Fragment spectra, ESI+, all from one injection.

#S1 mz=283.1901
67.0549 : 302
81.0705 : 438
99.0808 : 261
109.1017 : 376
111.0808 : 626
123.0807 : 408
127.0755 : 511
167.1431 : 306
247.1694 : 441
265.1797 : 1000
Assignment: Composition C16H27O4+; not identified further. Retention 8.4 min.
Peak assignments: 265.1797 = C16H25O3+; 247.1694 = C16H23O2+; 167.1431 = C11H19O+; 127.0755 = C7H11O2+; 123.0807 = C8H11O+; 111.0808 = C7H11O+; 109.1017 = C8H13+; 99.0808 = C6H11O+; 81.0705 = C6H9+; 67.0549 = C5H7+

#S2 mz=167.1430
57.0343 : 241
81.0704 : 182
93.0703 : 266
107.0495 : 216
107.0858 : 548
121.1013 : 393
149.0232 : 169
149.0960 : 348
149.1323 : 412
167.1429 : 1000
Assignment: Composition C11H19O+; not identified further. Retention 8.5 min.
Peak assignments: 167.1429 = C11H19O+ (precursor); 149.1323 = C11H17+; 107.0858 = C8H11+; 93.0703 = C7H9+; 81.0704 = C6H9+; 57.0343 = C3H5O+

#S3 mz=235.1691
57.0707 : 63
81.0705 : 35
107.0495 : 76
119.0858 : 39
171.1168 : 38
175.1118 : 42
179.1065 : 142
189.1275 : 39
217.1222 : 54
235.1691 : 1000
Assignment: C15H23O2+; most likely C15H22O2 as [M+H]+. No structure assigned. Retention 8.4 min.
Chance of each structure for C15H22O2 [M+H]+: 0.20 3,5-Ditert-butyl-4-hydroxybenzaldehyde, CC(C)(C)c1cc(C=O)cc(C(C)(C)C)c1O; 0.04 3,5-Di-tert-butylsalicylaldehyde, CC(C)(C)c1cc(C=O)c(O)c(C(C)(C)C)c1; 0.76 not listed
Peak assignments: 235.1691 = C15H23O2+ (precursor); 189.1275 = C13H17O+; 179.1065 = C11H15O2+; 175.1118 = C12H15O+; 171.1168 = C13H15+; 119.0858 = C9H11+; 107.0495 = C7H7O+; 81.0705 = C6H9+; 57.0707 = C4H9+

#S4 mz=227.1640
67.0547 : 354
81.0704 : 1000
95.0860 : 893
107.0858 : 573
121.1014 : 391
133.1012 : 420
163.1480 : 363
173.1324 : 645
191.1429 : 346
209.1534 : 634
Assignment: Composition C13H23O3+; not identified further. Retention 8.6 min.
Peak assignments: 209.1534 = C13H21O2+; 191.1429 = C13H19O+; 173.1324 = C13H17+; 163.1480 = C12H19+; 133.1012 = C10H13+; 107.0858 = C8H11+; 95.0860 = C7H11+; 81.0704 = C6H9+; 67.0547 = C5H7+

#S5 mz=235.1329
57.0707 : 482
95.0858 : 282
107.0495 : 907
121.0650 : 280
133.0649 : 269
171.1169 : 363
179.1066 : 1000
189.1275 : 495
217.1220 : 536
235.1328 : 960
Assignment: Composition C14H19O3+; not identified further. Retention 8.5 min.
Peak assignments: 235.1328 = C14H19O3+ (precursor); 217.1220 = C14H17O2+; 189.1275 = C13H17O+; 179.1066 = C11H15O2+; 171.1169 = C13H15+; 133.0649 = C9H9O+; 121.0650 = C8H9O+; 107.0495 = C7H7O+; 95.0858 = C7H11+; 57.0707 = C4H9+

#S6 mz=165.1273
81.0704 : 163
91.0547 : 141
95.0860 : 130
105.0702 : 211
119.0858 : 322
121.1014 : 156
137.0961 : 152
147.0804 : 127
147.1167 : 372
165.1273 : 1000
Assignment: Composition C11H17O+; not identified further. Class: Organooxygen compounds. Retention 8.4 min.
Peak assignments: 165.1273 = C11H17O+ (precursor); 147.1167 = C11H15+; 137.0961 = C9H13O+; 119.0858 = C9H11+; 105.0702 = C8H9+; 95.0860 = C7H11+; 91.0547 = C7H7+; 81.0704 = C6H9+

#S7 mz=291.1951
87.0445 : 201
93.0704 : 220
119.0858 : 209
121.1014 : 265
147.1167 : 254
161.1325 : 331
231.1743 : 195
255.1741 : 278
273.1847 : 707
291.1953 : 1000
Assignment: Composition C18H27O3+; not identified further. Retention 8.5 min.
Peak assignments: 291.1953 = C18H27O3+ (precursor); 273.1847 = C18H25O2+; 255.1741 = C18H23O+; 231.1743 = C16H23O+; 161.1325 = C12H17+; 147.1167 = C11H15+; 119.0858 = C9H11+; 93.0704 = C7H9+; 87.0445 = C4H7O2+

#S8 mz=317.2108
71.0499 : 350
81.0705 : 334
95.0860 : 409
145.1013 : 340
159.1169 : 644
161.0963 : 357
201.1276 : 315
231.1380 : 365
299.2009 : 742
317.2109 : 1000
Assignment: Composition C20H29O3+; not identified further. Retention 8.5 min.
Peak assignments: 317.2109 = C20H29O3+ (precursor); 299.2009 = C20H27O2+; 231.1380 = C15H19O2+; 201.1276 = C14H17O+; 161.0963 = C11H13O+; 159.1169 = C12H15+; 145.1013 = C11H13+; 95.0860 = C7H11+; 81.0705 = C6H9+; 71.0499 = C4H7O+

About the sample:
Organism listed for the study: Bathymodiolus antarcticus|1684310
Instrument: Q Exactive
Preparation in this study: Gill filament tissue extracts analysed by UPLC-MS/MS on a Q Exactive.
Material: gill filament
Project: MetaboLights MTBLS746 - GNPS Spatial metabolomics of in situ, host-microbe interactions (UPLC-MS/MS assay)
